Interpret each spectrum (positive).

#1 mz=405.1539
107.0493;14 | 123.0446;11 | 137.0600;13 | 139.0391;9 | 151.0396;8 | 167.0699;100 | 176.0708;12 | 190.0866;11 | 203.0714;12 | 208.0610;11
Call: Composition C21H25O8+; not identified further. Elutes at 8.0 min.
Peaks:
  107.0493 C7H7O+
  123.0446 C7H7O2+
  137.0600 C8H9O2+
  139.0391 C7H7O3+
  151.0396 C8H7O3+
  167.0699 C9H11O3+

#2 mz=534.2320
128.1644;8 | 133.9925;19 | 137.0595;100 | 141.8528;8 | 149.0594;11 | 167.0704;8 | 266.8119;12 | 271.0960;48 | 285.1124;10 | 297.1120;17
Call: Likely formula C27H32O10 ([M+NH4]+, ion C27H36NO10+). Class: Dibenzylbutane lignans. Elutes at 8.0 min.
Ranked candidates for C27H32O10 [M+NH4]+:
  COc1cc(C(O)C(CO)Oc2ccc(C(O)C(CO)c3ccc(O)c(OC)c3)cc2OC)ccc1O: 0.44
  COc1cc(C(O)C(CO)Oc2ccc(C(O)C(CO)Oc3ccccc3OC)cc2OC)ccc1O: 0.06
  something else: 0.50
Peaks:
  137.0595 C8H9O2+
  149.0594 C9H9O2+
  167.0704 C9H11O3+
  271.0960 C16H15O4+
  285.1124 C17H17O4+
  297.1120 C18H17O4+

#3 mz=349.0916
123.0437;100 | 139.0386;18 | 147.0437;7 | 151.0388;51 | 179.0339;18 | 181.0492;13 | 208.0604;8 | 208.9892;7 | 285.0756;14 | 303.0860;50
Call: Likely formula C17H16O8 ([M+H]+, ion C17H17O8+). Class: Flavonoids. Elutes at 8.1 min.
Ranked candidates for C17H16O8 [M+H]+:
  O=C(O)Cc1c(O)cc(O)c2c1OC(c1ccc(O)c(O)c1)C(O)C2: 0.35
  O=C(O)Cc1c(O)cc2c(c1O)CC(O)C(c1ccc(O)c(O)c1)O2: 0.08
  something else: 0.57
Peaks:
  123.0437 C7H7O2+
  139.0386 C7H7O3+
  147.0437 C9H7O2+
  151.0388 C8H7O3+
  179.0339 C9H7O4+
  181.0492 C9H9O4+
  285.0756 C16H13O5+ loss of CH2O2 + H2O
  303.0860 C16H15O6+ loss of CH2O2

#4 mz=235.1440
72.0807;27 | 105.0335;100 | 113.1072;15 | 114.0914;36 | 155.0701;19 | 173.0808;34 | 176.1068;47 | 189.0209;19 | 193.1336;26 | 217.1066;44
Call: Likely formula C13H18N2O2 ([M+H]+, ion C13H19N2O2+). Class: Benzene and substituted derivatives. Elutes at 8.1 min.
Ranked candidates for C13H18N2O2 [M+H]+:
  CC(=O)NCCCCNC(=O)c1ccccc1 (in silico): 0.16
  something else: 0.84
Peaks:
  72.0807 C4H10N+
  105.0335 C7H5O+
  113.1072 C6H13N2+
  114.0914 C6H12NO+
  176.1068 C11H14NO+ loss of C2H5NO
  193.1336 C11H17N2O+ loss of C2H2O

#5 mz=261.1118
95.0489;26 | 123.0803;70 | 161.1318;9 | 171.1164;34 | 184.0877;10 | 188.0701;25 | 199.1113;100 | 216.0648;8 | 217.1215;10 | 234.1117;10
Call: Composition C15H17O4+; not identified further. Elutes at 8.1 min.
Peaks:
  95.0489 C6H7O+
  123.0803 C8H11O+
  161.1318 C12H17+ loss of C3O4
  171.1164 C13H15+ loss of C2H2O4
  199.1113 C14H15O+ loss of CH2O3
  217.1215 C14H17O2+ loss of CO2

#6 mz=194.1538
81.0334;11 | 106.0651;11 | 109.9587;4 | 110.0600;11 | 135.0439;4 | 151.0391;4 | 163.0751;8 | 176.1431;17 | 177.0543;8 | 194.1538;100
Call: Likely formula C12H19NO ([M+H]+, ion C12H20NO+). Elutes at 8.1 min.
Peaks:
  81.0334 C5H5O+
  106.0651 C7H8N+ loss of C5H12O
  110.0600 C6H8NO+ loss of C6H12
  176.1431 C12H18N+ loss of H2O
  194.1538 C12H20NO+ (precursor)

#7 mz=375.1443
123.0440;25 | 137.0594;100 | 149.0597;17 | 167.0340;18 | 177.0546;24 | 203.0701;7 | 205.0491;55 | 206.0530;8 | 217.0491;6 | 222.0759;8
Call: Likely formula C20H22O7 ([M+H]+, ion C20H23O7+). Elutes at 8.1 min.
Peaks:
  123.0440 C7H7O2+
  137.0594 C8H9O2+
  149.0597 C9H9O2+
  167.0340 C8H7O4+
  177.0546 C10H9O3+
  203.0701 C12H11O3+
  205.0491 C11H9O4+
  217.0491 C12H9O4+

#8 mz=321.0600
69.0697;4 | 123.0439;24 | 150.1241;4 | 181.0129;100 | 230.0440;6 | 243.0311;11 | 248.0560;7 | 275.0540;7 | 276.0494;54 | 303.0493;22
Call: Composition C15H13O8+; not identified further. Elutes at 8.1 min.
Ranked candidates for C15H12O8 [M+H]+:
  Amaronol A, O=C1c2c(O)cc(O)cc2OC1(O)Cc1cc(O)c(O)c(O)c1: 0.28
  something else: 0.72
Peaks:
  123.0439 C7H7O2+
  181.0129 C8H5O5+
  275.0540 C14H11O6+ loss of CH2O2
  303.0493 C15H11O7+ loss of H2O

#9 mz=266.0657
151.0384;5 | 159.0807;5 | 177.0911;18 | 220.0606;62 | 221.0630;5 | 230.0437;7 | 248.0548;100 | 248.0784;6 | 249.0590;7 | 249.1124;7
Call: Likely formula C12H11NO6 ([M+H]+, ion C12H12NO6+). Elutes at 8.1 min.
Peaks:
  151.0384 C8H7O3+
  159.0807 C11H11O+
  220.0606 C11H10NO4+ loss of CH2O2
  230.0437 C12H8NO4+ loss of 2 H2O
  248.0548 C12H10NO5+ loss of H2O

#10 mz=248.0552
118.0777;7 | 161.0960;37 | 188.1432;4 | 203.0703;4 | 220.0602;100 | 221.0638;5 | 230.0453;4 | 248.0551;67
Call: Likely formula C12H9NO5 ([M+H]+, ion C12H10NO5+). Elutes at 8.2 min.
Peaks:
  220.0602 C11H10NO4+ loss of CO
  230.0453 C12H8NO4+ loss of H2O
  248.0551 C12H10NO5+ (precursor)

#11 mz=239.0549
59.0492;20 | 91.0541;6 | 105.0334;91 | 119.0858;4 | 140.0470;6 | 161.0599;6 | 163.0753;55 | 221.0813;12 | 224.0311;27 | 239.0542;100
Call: Ion formula probably C11H11O6+. Elutes at 8.2 min.
Ranked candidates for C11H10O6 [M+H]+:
  2-(benzoyloxy)butanedioic acid, O=C(O)CC(OC(=O)c1ccccc1)C(=O)O: 0.19
  something else: 0.81
Peaks:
  59.0492 C3H7O+
  91.0541 C7H7+
  105.0334 C7H5O+
  161.0599 C10H9O2+ loss of CH2O4
  224.0311 C10H8O6+•
  239.0542 C11H11O6+ (precursor)

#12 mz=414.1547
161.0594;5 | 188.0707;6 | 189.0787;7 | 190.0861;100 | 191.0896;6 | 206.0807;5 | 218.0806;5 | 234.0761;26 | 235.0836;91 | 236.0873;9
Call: Composition C22H24NO7+; not identified further. Elutes at 8.2 min.
Peaks:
  161.0594 C10H9O2+
  188.0707 C11H10NO2+
  190.0861 C11H12NO2+
  206.0807 C11H12NO3+
  218.0806 C12H12NO3+
  234.0761 C12H12NO4+
  235.0836 C12H13NO4+•

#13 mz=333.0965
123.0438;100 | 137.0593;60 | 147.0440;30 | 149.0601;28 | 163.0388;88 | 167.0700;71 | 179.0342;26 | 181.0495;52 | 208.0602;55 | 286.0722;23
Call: Likely formula C17H16O7 ([M+H]+, ion C17H17O7+). Class: Flavonoids. Elutes at 8.2 min.
Peaks:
  123.0438 C7H7O2+
  137.0593 C8H9O2+
  147.0440 C9H7O2+
  149.0601 C9H9O2+
  163.0388 C9H7O3+
  167.0700 C9H11O3+
  179.0342 C9H7O4+
  181.0495 C9H9O4+

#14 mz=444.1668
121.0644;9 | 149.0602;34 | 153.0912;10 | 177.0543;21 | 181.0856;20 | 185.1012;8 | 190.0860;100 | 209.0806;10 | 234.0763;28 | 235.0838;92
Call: Composition C23H26NO8+; not identified further. Elutes at 8.2 min.
Peaks:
  121.0644 C8H9O+
  149.0602 C9H9O2+
  153.0912 C9H13O2+
  177.0543 C10H9O3+
  181.0856 C10H13O3+
  190.0860 C11H12NO2+
  209.0806 C11H13O4+
  234.0763 C12H12NO4+
  235.0838 C12H13NO4+•

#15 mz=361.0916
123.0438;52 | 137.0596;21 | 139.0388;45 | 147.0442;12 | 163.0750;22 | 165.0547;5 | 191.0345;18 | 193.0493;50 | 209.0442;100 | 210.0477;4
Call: Likely formula C18H16O8 ([M+H]+, ion C18H17O8+). Elutes at 8.3 min.
Peaks:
  123.0438 C7H7O2+
  137.0596 C8H9O2+
  139.0388 C7H7O3+
  147.0442 C9H7O2+
  163.0750 C10H11O2+
  165.0547 C9H9O3+
  191.0345 C10H7O4+
  193.0493 C10H9O4+
  209.0442 C10H9O5+

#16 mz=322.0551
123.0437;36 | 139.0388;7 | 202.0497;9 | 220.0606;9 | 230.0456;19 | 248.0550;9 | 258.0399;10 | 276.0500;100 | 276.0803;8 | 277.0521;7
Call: Formula only (level 4): C14H11NO8, [M+H]+. Elutes at 8.3 min.
Peaks:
  123.0437 C7H7O2+
  139.0388 C7H7O3+
  202.0497 C11H8NO3+
  220.0606 C11H10NO4+
  230.0456 C12H8NO4+ loss of C2H4O4
  248.0550 C12H10NO5+ loss of C2H2O3
  258.0399 C13H8NO5+ loss of CH2O2 + H2O
  276.0500 C13H10NO6+ loss of CH2O2

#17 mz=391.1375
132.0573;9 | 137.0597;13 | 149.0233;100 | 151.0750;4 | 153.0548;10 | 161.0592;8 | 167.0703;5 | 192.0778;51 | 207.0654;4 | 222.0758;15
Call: Likely formula C20H22O8 ([M+H]+, ion C20H23O8+). Elutes at 8.4 min.
Peaks:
  137.0597 C8H9O2+
  149.0233 C8H5O3+
  151.0750 C9H11O2+
  153.0548 C8H9O3+
  161.0592 C10H9O2+
  167.0703 C9H11O3+
  192.0778 C11H12O3+•
  207.0654 C11H11O4+

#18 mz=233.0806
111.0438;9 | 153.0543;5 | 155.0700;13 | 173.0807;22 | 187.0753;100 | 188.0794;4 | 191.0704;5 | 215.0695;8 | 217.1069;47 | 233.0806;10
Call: Likely formula C13H12O4 ([M+H]+, ion C13H13O4+). Elutes at 8.4 min.
Peaks:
  111.0438 C6H7O2+
  153.0543 C8H9O3+ loss of C5H4O
  187.0753 C12H11O2+ loss of CH2O2
  191.0704 C11H11O3+ loss of C2H2O
  215.0695 C13H11O3+ loss of H2O
  233.0806 C13H13O4+ (precursor)

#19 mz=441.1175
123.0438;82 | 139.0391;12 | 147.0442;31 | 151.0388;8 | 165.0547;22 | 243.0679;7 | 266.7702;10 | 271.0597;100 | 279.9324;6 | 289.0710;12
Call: Likely formula C23H20O9 ([M+H]+, ion C23H21O9+). Elutes at 8.4 min.
Peaks:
  123.0438 C7H7O2+
  139.0391 C7H7O3+
  147.0442 C9H7O2+
  151.0388 C8H7O3+
  165.0547 C9H9O3+
  271.0597 C15H11O5+
  289.0710 C15H13O6+

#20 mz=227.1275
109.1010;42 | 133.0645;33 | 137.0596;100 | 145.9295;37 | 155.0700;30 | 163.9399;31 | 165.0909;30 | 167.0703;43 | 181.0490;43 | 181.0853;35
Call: Likely formula C12H18O4 ([M+H]+, ion C12H19O4+). Elutes at 8.4 min.
Peaks:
  109.1010 C8H13+
  133.0645 C9H9O+ loss of C3H10O3
  137.0596 C8H9O2+ loss of C4H10O2
  155.0700 C8H11O3+ loss of C4H8O
  165.0909 C10H13O2+ loss of C2H6O2
  167.0703 C9H11O3+ loss of C3H8O
  181.0853 C10H13O3+ loss of C2H6O

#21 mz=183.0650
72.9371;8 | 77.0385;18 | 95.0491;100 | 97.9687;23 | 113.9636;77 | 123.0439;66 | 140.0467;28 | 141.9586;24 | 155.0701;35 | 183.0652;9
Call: Likely formula C9H10O4 ([M+H]+, ion C9H11O4+). Class: Phenols. Elutes at 8.4 min.
Ranked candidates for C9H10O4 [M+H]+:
  Syringaldehyde, COc1cc(C=O)cc(OC)c1O: 0.38
  something else: 0.62
Peaks:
  77.0385 C6H5+
  95.0491 C6H7O+ loss of C3H4O3
  123.0439 C7H7O2+ loss of C2H4O2
  140.0467 C7H8O3+•
  155.0701 C8H11O3+ loss of CO
  183.0652 C9H11O4+ (precursor)

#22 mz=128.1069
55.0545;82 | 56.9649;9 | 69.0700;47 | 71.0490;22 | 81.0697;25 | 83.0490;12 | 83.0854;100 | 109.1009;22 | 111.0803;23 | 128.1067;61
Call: Composition C7H14NO+; not identified further. Elutes at 8.5 min.
Peaks:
  55.0545 C4H7+ loss of C3H7NO
  69.0700 C5H9+ loss of C2H5NO
  71.0490 C4H7O+ loss of C3H7N
  81.0697 C6H9+ loss of CH5NO
  83.0490 C5H7O+ loss of C2H7N
  83.0854 C6H11+ loss of CH3NO
  111.0803 C7H11O+ loss of NH3
  128.1067 C7H14NO+ (precursor)

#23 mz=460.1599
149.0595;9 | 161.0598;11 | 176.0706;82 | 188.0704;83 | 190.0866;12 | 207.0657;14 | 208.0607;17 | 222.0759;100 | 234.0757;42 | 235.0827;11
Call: Ion formula probably C23H26NO9+. Elutes at 8.5 min.
Peaks:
  149.0595 C9H9O2+
  161.0598 C10H9O2+
  176.0706 C10H10NO2+
  188.0704 C11H10NO2+
  190.0866 C11H12NO2+
  207.0657 C11H11O4+
  208.0607 C10H10NO4+
  222.0759 C11H12NO4+
  234.0757 C12H12NO4+
  235.0827 C12H13NO4+•

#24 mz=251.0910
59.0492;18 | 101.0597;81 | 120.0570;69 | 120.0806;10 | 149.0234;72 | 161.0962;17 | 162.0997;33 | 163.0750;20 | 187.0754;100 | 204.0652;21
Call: Likely formula C13H14O5 ([M+H]+, ion C13H15O5+). Elutes at 8.5 min.
Peaks:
  59.0492 C3H7O+
  101.0597 C5H9O2+
  120.0570 C8H8O+•
  149.0234 C8H5O3+
  161.0962 C11H13O+ loss of C2H2O4
  163.0750 C10H11O2+ loss of C3H4O3
  187.0754 C12H11O2+ loss of CH2O2 + H2O

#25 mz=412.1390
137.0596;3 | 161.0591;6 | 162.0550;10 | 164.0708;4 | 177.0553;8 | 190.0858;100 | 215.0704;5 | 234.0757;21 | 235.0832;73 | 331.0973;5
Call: Ion formula probably C22H22NO7+. Elutes at 8.5 min.
Peaks:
  161.0591 C10H9O2+
  162.0550 C9H8NO2+
  177.0553 C10H9O3+
  190.0858 C11H12NO2+
  215.0704 C13H11O3+
  234.0757 C12H12NO4+
  235.0832 C12H13NO4+•
  331.0973 C21H15O4+ loss of CH7NO3

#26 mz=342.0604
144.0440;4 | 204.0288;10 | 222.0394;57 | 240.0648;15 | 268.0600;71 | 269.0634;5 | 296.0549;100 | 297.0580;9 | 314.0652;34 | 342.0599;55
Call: [M+H]+ of C17H11NO7; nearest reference Oc1cc2c(C(=O)c3ccc(O)c(O)c3)nc(C(=O)O)cc2cc1O, or a close isomer. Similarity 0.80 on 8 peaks. Elutes at 8.6 min.
Peaks:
  222.0394 C10H8NO5+
  240.0648 C14H10NO3+
  268.0600 C15H10NO4+ loss of C2H2O3
  296.0549 C16H10NO5+ loss of CH2O2
  314.0652 C16H12NO6+ loss of CO
  342.0599 C17H12NO7+ (precursor)

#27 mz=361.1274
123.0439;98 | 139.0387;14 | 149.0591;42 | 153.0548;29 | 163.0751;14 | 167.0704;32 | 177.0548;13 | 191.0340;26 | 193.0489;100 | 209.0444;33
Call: Likely formula C19H20O7 ([M+H]+, ion C19H21O7+). Elutes at 8.6 min.
Peaks:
  123.0439 C7H7O2+
  139.0387 C7H7O3+
  149.0591 C9H9O2+
  153.0548 C8H9O3+
  163.0751 C10H11O2+
  167.0704 C9H11O3+
  177.0548 C10H9O3+
  191.0340 C10H7O4+
  193.0489 C10H9O4+
  209.0444 C10H9O5+

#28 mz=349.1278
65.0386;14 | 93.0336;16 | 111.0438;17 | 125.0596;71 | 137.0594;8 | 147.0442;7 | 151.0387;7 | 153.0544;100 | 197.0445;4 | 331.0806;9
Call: Likely formula C18H20O7 ([M+H]+, ion C18H21O7+). Elutes at 8.6 min.
Ranked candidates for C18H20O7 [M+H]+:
  COc1cc(C(O)C(CO)Oc2ccc(C=O)cc2OC)ccc1O: 0.17
  COc1cc(C2Oc3cc(CO)cc(OC)c3OC2CO)ccc1O: 0.05
  something else: 0.78
Peaks:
  65.0386 C5H5+
  93.0336 C6H5O+
  111.0438 C6H7O2+
  125.0596 C7H9O2+
  137.0594 C8H9O2+
  147.0442 C9H7O2+
  151.0387 C8H7O3+
  153.0544 C8H9O3+
  197.0445 C9H9O5+

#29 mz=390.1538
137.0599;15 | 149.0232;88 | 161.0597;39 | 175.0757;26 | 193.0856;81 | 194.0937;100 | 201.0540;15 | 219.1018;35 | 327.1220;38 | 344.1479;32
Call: Composition C20H24NO7+; not identified further. Elutes at 8.7 min.
Peaks:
  137.0599 C8H9O2+
  149.0232 C8H5O3+
  161.0597 C10H9O2+
  175.0757 C11H11O2+
  193.0856 C11H13O3+
  194.0937 C11H14O3+•
  201.0540 C12H9O3+
  219.1018 C13H15O3+
  327.1220 C19H19O5+ loss of CH5NO2
  344.1479 C19H22NO5+ loss of CH2O2

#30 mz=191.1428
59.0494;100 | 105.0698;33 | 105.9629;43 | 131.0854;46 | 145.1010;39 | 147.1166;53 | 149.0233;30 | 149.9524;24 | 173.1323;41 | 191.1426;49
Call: Composition C13H19O+; not identified further. Elutes at 8.7 min.
Peaks:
  59.0494 C3H7O+
  105.0698 C8H9+ loss of C5H10O
  131.0854 C10H11+ loss of C3H8O
  145.1010 C11H13+ loss of C2H6O
  147.1166 C11H15+ loss of C2H4O
  173.1323 C13H17+ loss of H2O
  191.1426 C13H19O+ (precursor)

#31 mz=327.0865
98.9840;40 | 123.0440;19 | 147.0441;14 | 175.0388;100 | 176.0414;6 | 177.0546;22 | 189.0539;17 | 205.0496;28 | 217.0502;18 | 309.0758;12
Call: Composition C18H15O6+; not identified further. Elutes at 8.7 min.
Peaks:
  123.0440 C7H7O2+
  147.0441 C9H7O2+
  175.0388 C10H7O3+
  177.0546 C10H9O3+
  189.0539 C11H9O3+
  205.0496 C11H9O4+
  217.0502 C12H9O4+
  309.0758 C18H13O5+ loss of H2O

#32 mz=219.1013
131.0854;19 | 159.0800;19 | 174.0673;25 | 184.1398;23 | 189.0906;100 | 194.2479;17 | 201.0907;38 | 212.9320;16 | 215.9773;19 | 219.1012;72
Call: Composition C13H15O3+; not identified further. Elutes at 8.8 min.
Ranked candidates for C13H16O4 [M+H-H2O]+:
  CC(=O)c1ccc2c(c1)C(O)C(C(C)(C)O)O2: 0.14
  something else: 0.86
Peaks:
  131.0854 C10H11+ loss of C3H4O3
  159.0800 C11H11O+ loss of C2H4O2
  174.0673 C11H10O2+•
  189.0906 C12H13O2+ loss of CH2O
  201.0907 C13H13O2+ loss of H2O
  219.1012 C13H15O3+ (precursor)

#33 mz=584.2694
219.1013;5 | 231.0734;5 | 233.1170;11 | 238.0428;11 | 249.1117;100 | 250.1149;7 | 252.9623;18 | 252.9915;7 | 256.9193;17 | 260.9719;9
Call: Likely formula C28H38O12 ([M+NH4]+, ion C28H42NO12+). Class: Lignan glycosides. Elutes at 8.8 min.
Ranked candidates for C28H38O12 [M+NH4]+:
  COc1cc(C2c3c(cc(OC)c(O)c3OC)CC(CO)C2COC2OC(C)C(O)C(O)C2O)cc(OC)c1O: 0.19
  COc1cc2c(c(OC)c1O)C(c1cc(OC)c(OC)c(OC)c1)C(COC1OCC(O)C(O)C1O)C(CO)C2: 0.11
  COc1cc(C2c3cc(OC)c(O)c(OC)c3CC(CO)C2COC2OC(C)C(O)C(O)C2O)cc(OC)c1O: 0.10
  something else: 0.60
Peaks:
  219.1013 C13H15O3+
  233.1170 C14H17O3+
  249.1117 C14H17O4+

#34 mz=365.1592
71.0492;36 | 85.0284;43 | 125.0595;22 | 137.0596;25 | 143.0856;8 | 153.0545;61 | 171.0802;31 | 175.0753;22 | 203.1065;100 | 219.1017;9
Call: Ion formula probably C19H25O7+. Elutes at 8.8 min.
Peaks:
  71.0492 C4H7O+
  85.0284 C4H5O2+
  125.0595 C7H9O2+
  137.0596 C8H9O2+
  143.0856 C11H11+
  153.0545 C8H9O3+
  171.0802 C12H11O+
  175.0753 C11H11O2+
  203.1065 C13H15O2+
  219.1017 C13H15O3+

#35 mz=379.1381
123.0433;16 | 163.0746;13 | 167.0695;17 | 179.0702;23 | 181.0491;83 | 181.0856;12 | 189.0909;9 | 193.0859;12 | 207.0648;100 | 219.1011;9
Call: Likely formula C19H22O8 ([M+H]+, ion C19H23O8+). Elutes at 8.8 min.
Ranked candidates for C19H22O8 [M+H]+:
  COc1cc(C(=O)C(CO)c2cc(OC)c(O)c(OC)c2)cc(OC)c1O: 0.18
  COc1cc(C(=O)C(CO)Oc2c(OC)cccc2OC)cc(OC)c1O: 0.07
  something else: 0.75
Peaks:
  123.0433 C7H7O2+
  163.0746 C10H11O2+
  167.0695 C9H11O3+
  179.0702 C10H11O3+
  181.0491 C9H9O4+
  181.0856 C10H13O3+
  189.0909 C12H13O2+
  193.0859 C11H13O3+
  207.0648 C11H11O4+
  219.1011 C13H15O3+

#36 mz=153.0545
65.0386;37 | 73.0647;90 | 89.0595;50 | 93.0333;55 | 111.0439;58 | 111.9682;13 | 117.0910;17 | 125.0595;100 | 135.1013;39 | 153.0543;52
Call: Composition C8H9O3+; not identified further. Co-elutes with scan 34, which gives this ion as a fragment: possibly formed in the source. Elutes at 8.8 min.
Peaks:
  65.0386 C5H5+ loss of C3H4O3
  93.0333 C6H5O+ loss of C2H4O2
  111.0439 C6H7O2+ loss of C2H2O
  125.0595 C7H9O2+ loss of CO
  153.0543 C8H9O3+ (precursor)

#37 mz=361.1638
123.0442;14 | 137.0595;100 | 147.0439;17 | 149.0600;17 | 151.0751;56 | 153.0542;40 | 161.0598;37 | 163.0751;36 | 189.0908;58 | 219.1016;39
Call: Composition C20H25O6+; not identified further. Elutes at 8.9 min.
Peaks:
  123.0442 C7H7O2+
  137.0595 C8H9O2+
  147.0439 C9H7O2+
  149.0600 C9H9O2+
  151.0751 C9H11O2+
  153.0542 C8H9O3+
  161.0598 C10H9O2+
  163.0751 C10H11O2+
  189.0908 C12H13O2+
  219.1016 C13H15O3+

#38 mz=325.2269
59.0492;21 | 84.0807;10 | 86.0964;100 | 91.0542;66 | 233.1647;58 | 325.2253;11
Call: Composition C21H29N2O+; not identified further. Class: Carboxylic acids and derivatives. Elutes at 8.9 min.
Peaks:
  59.0492 C3H7O+
  84.0807 C5H10N+
  86.0964 C5H12N+
  91.0542 C7H7+
  233.1647 C14H21N2O+ loss of C7H8
  325.2253 C21H29N2O+ (precursor)

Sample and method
Organisms in the study include: Aspergillaceae sp., Meruliaceae sp.
Mass spectrometer: Q Exactive Plus
Extract: 50/50 methanol/water
Material: unwetted wood shavings
Title: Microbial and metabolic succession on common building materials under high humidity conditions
